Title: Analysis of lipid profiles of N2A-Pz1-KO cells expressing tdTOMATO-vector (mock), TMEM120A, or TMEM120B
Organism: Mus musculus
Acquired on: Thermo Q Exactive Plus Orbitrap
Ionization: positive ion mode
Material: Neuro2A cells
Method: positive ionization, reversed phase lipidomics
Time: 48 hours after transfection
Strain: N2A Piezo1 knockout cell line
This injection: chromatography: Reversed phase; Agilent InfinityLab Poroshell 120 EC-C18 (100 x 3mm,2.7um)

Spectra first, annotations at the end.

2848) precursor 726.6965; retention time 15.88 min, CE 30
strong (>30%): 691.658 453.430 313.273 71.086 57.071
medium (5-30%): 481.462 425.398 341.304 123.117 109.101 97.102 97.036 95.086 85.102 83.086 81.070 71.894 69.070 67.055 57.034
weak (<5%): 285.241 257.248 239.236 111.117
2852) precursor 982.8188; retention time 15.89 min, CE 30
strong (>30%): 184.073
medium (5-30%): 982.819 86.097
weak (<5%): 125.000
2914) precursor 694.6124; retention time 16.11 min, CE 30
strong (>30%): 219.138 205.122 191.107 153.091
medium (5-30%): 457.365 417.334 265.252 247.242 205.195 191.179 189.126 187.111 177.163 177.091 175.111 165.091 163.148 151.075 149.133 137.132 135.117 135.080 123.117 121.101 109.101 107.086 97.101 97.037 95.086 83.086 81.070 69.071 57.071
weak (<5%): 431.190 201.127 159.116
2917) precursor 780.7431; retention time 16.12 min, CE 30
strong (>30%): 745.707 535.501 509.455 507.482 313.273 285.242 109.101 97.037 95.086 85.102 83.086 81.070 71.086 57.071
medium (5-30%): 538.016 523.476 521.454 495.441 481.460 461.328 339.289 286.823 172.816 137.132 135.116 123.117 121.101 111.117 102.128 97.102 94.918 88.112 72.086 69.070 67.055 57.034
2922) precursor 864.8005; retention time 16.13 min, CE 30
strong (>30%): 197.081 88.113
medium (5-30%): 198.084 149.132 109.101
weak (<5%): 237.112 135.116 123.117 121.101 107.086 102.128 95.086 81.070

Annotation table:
2848 (726.6965): Lipid: DG 16:0_26:0 (C45H88O5, [M+NH4]+).
Peak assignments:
481.462 C31H61O3+
123.117 C9H15+
111.117 C8H15+
109.101 C8H13+
97.102 C7H13+
95.086 C7H11+
85.102 C6H13+
83.086 C6H11+
81.070 C6H9+
71.086 C5H11+
69.070 C5H9+
67.055 C5H7+
57.071 C4H9+
57.034 C3H5O+
2852 (982.8188): Lipid PC 50:2 (C58H112NO8P, [M+H]+); chains and positions are not fixed. Confidence 1.00.
Peak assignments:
982.819 C58H113NO8P+ precursor
184.073 C5H15NO4P+
125.000 C2H6O4P+
86.097 C5H12N+
2914 (694.6124): C46H80NO3+; most likely C46H76O3 as [M+NH4]+. No structure assigned. Likely class: Prenol lipids. Confidence 0.92.
Peak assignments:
247.242 C18H31+
219.138 C14H19O2+
205.195 C15H25+
205.122 C13H17O2+
191.179 C14H23+
191.107 C12H15O2+
187.111 C13H15O+
177.091 C11H13O2+
165.091 C10H13O2+
163.148 C12H19+
159.116 C12H15+
153.091 C9H13O2+
151.075 C9H11O2+
149.133 C11H17+
137.132 C10H17+
135.117 C10H15+
135.080 C9H11O+
123.117 C9H15+
121.101 C9H13+
109.101 C8H13+
107.086 C8H11+
97.101 C7H13+
95.086 C7H11+
83.086 C6H11+
81.070 C6H9+
69.071 C5H9+
57.071 C4H9+
Structure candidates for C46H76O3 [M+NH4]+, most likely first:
CCCCCCCCCCCCCCCCCC(=O)Oc1cc2c(c(C)c1C)OC(C)(CCC=C(C)CCC=C(C)CCC=C(C)C)CC2 (in silico) 11%
none of these 89%
2917 (780.7431): Composition C49H98NO5+; not identified further. Likely class: Glycerolipids. Confidence 0.98.
Peak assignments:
745.707 C49H93O4+ loss of H2O + NH3
495.441 C31H59O4+
137.132 C10H17+
135.116 C10H15+
123.117 C9H15+
121.101 C9H13+
111.117 C8H15+
109.101 C8H13+
97.102 C7H13+
95.086 C7H11+
85.102 C6H13+
83.086 C6H11+
81.070 C6H9+
71.086 C5H11+
69.070 C5H9+
67.055 C5H7+
57.071 C4H9+
57.034 C3H5O+
2922 (864.8005): Composition C54H106NO6+; not identified further. Likely class: Glycerolipids.
Peak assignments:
197.081 C10H13O4+
149.132 C11H17+
109.101 C8H13+
95.086 C7H11+
81.070 C6H9+
